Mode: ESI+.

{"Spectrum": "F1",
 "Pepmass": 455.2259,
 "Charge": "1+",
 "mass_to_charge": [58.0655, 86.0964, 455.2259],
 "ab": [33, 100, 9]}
C22H32N4NaO5+; most likely C22H32N4O5 as [M+Na]+. No structure assigned. Another ion of the same compound would help confirm this. RT = 2.9 min.
Annotated peaks: 58.0655 C3H8N+; 86.0964 C5H12N+; 455.2259 precursor

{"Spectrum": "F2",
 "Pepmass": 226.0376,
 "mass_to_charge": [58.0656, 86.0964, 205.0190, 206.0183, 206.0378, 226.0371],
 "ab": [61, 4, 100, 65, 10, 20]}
No confident match or formula. RT = 2.4 min

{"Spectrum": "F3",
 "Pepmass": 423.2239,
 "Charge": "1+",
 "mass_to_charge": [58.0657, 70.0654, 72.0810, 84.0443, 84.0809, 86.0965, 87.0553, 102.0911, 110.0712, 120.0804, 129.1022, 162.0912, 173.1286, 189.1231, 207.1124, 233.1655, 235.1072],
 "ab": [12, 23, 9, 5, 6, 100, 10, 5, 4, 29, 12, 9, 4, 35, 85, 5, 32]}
C20H31N4O6+; most likely C20H30N4O6 as [M+H]+. No structure assigned. Class: Polypeptides. RT = 2.8 min.
Annotated peaks: 58.0657 C3H8N+; 70.0654 C4H8N+; 72.0810 C4H10N+; 84.0443 C4H6NO+; 84.0809 C5H10N+; 86.0965 C5H12N+; 87.0553 C3H7N2O+; 102.0911 C5H12NO+; 110.0712 C5H8N3+; 120.0804 C8H10N+; 129.1022 C6H13N2O+; 162.0912 C10H12NO+; 173.1286 C8H17N2O2+; 189.1231 C8H17N2O3+; 207.1124 C11H15N2O2+; 233.1655 C14H21N2O+ loss of C6H10N2O5; 235.1072 C12H15N2O3+ loss of C8H16N2O3

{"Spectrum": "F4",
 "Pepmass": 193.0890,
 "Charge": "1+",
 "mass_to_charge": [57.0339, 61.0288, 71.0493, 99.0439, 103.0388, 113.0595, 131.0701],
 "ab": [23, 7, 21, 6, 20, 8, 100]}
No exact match. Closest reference: a known compound, C[S+](C)CCC(O)CC(=O)[O-] ([M+H]+ 179.0736), shifted by +14.0157 (+CH2). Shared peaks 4, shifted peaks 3. Ion C8H17O3S+, neutral C8H16O3S. Most simply one more CH2 (methylated form or homolog), position undetermined. Treat the relationship as a lead only. RT = 0.4 min.
Annotated peaks: 57.0339 C3H5O+ loss of C5H12O2S; 61.0288 C2H5O2+ loss of C6H12OS; 71.0493 C4H7O+ loss of C4H10O2S; 99.0439 C5H7O2+ loss of C3H10OS; 103.0388 C4H7O3+ loss of C4H10S; 113.0595 C6H9O2+ loss of C2H8OS; 131.0701 C6H11O3+ loss of C2H6S

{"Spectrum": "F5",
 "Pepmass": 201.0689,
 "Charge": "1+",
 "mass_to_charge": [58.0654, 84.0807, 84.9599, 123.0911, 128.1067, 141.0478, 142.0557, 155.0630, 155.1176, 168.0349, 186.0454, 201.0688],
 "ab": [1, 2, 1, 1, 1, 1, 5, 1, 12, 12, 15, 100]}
C8H13N2O2S+; most likely C8H12N2O2S as [M+H]+. No structure assigned. RT = 0.3 min.
Annotated peaks: 58.0654 C3H8N+ loss of C5H5NO2S; 84.0807 C5H10N+ loss of C3H3NO2S; 123.0911 C7H11N2+ loss of CH2O2S; 141.0478 C6H9N2S+ loss of C2H4O2; 155.0630 C7H11N2S+ loss of CH2O2; 168.0349 C7H8N2OS+•; 186.0454 C7H10N2O2S+•; 201.0688 precursor

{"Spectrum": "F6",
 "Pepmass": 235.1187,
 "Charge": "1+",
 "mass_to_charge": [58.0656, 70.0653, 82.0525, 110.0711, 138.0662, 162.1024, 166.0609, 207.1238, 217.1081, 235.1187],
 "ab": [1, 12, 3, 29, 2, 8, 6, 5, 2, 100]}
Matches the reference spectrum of Cyclo(his-pro). Formula C11H14N4O2, ion [M+H]+, structure O=C1NC(Cc2cnc[nH]2)C(=O)N2CCCC12. RT = 0.3 min.
Annotated peaks: 70.0653 C4H8N+ loss of C7H7N3O2; 110.0711 C5H8N3+ loss of C6H7NO2; 138.0662 C6H8N3O+ loss of C5H7NO; 162.1024 C9H12N3+ loss of C2H3NO2; 166.0609 C7H8N3O2+ loss of C4H7N; 207.1238 C10H15N4O+ loss of CO; 217.1081 C11H13N4O+ loss of H2O; 235.1187 precursor

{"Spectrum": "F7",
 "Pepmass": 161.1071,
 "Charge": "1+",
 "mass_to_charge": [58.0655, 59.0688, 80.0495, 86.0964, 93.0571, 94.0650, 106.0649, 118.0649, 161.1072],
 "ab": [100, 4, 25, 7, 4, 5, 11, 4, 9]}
Ion formula C10H13N2+; adduct and structure open. RT = 0.5 min.
Annotated peaks: 58.0655 C3H8N+ loss of C7H5N; 80.0495 C5H6N+ loss of C5H7N; 94.0650 C6H8N+ loss of C4H5N; 106.0649 C7H8N+ loss of C3H5N; 118.0649 C8H8N+ loss of C2H5N; 161.1072 precursor

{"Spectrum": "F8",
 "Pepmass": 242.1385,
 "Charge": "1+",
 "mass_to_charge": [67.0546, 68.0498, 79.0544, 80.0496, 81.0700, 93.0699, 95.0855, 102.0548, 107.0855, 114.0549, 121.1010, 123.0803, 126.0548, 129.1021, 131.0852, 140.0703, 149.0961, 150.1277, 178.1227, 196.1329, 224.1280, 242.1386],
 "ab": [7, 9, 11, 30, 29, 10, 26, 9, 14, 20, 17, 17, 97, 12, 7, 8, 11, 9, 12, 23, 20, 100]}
Ion formula C12H20NO4+; adduct and structure open. Class: Carboxylic acids and derivatives. RT = 2.5 min.
Annotated peaks: 67.0546 C5H7+ loss of C7H13NO4; 68.0498 C4H6N+ loss of C8H14O4; 79.0544 C6H7+ loss of C6H13NO4; 80.0496 C5H6N+ loss of C7H14O4; 81.0700 C6H9+ loss of C6H11NO4; 93.0699 C7H9+ loss of C5H11NO4; 95.0855 C7H11+ loss of C5H9NO4; 102.0548 C4H8NO2+ loss of C8H12O2; 107.0855 C8H11+ loss of C4H9NO4; 114.0549 C5H8NO2+ loss of C7H12O2; 121.1010 C9H13+ loss of C3H7NO4; 123.0803 C8H11O+ loss of C4H9NO3; 126.0548 C6H8NO2+ loss of C6H12O2; 131.0852 C10H11+ loss of C2H9NO4; 140.0703 C7H10NO2+ loss of C5H10O2; 149.0961 C10H13O+ loss of C2H7NO3; 150.1277 C10H16N+ loss of C2H4O4; 178.1227 C11H16NO+ loss of CH2O2 + H2O; 196.1329 C11H18NO2+ loss of CH2O2; 224.1280 C12H18NO3+ loss of H2O; 242.1386 precursor

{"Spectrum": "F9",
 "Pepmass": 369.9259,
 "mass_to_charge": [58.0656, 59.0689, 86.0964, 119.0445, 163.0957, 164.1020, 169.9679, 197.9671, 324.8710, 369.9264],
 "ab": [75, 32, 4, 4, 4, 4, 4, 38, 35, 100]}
Not annotated. RT = 1.0 min

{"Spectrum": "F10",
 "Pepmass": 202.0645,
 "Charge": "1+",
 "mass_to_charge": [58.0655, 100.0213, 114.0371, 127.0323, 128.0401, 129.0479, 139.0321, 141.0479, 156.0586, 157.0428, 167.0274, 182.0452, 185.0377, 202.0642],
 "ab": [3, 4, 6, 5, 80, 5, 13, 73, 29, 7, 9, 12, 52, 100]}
Ion formula C7H12N3O2S+; adduct and structure open. RT = 2.8 min.
Annotated peaks: 58.0655 C3H8N+ loss of C4H4N2O2S; 100.0213 C4H6NS+ loss of C3H6N2O2; 114.0371 C5H8NS+ loss of C2H4N2O2; 127.0323 C5H7N2S+ loss of C2H5NO2; 129.0479 C5H9N2S+ loss of C2H3NO2; 139.0321 C6H7N2S+ loss of CH5NO2; 141.0479 C6H9N2S+ loss of CH3NO2; 156.0586 C6H10N3S+ loss of CH2O2; 157.0428 C6H9N2OS+ loss of CH3NO; 167.0274 C7H7N2OS+ loss of H2O + NH3; 185.0377 C7H9N2O2S+ loss of NH3; 202.0642 precursor

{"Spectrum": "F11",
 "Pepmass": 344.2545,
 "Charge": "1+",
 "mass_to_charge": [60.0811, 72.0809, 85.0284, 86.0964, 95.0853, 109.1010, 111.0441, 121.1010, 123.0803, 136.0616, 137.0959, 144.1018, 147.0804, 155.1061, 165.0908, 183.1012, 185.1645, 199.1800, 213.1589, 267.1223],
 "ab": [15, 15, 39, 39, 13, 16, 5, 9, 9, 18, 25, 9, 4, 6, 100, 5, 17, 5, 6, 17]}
C17H34N3O4+; most likely C17H33N3O4 as [M+H]+. No structure assigned. RT = 2.9 min.
Annotated peaks: 60.0811 C3H10N+; 72.0809 C4H10N+; 85.0284 C4H5O2+; 86.0964 C5H12N+; 95.0853 C7H11+; 109.1010 C8H13+; 111.0441 C6H7O2+; 121.1010 C9H13+; 123.0803 C8H11O+; 137.0959 C9H13O+; 144.1018 C7H14NO2+; 147.0804 C10H11O+ loss of C7H23N3O3; 155.1061 C9H15O2+ loss of C8H19N3O2; 165.0908 C10H13O2+ loss of C7H21N3O2; 183.1012 C10H15O3+ loss of C7H19N3O; 185.1645 C10H21N2O+ loss of C7H13NO3; 199.1800 C11H23N2O+ loss of C6H11NO3; 213.1589 C11H21N2O2+ loss of C6H13NO2

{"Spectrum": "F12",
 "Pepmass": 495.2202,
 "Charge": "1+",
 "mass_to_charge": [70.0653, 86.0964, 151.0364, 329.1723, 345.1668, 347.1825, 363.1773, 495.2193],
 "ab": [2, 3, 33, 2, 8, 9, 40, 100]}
C23H36NaO10+; most likely C23H36O10 as [M+Na]+. No structure assigned. RT = 3.0 min.
Annotated peaks: 151.0364 C6H8NaO3+; 329.1723 C18H26NaO4+ loss of C5H10O6; 345.1668 C18H26NaO5+ loss of C5H10O5; 347.1825 C18H28NaO5+ loss of C5H8O5; 363.1773 C18H28NaO6+ loss of C5H8O4; 495.2193 precursor

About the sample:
Source given for the study: environmental samples
Acquired on: Q Exactive
Sample: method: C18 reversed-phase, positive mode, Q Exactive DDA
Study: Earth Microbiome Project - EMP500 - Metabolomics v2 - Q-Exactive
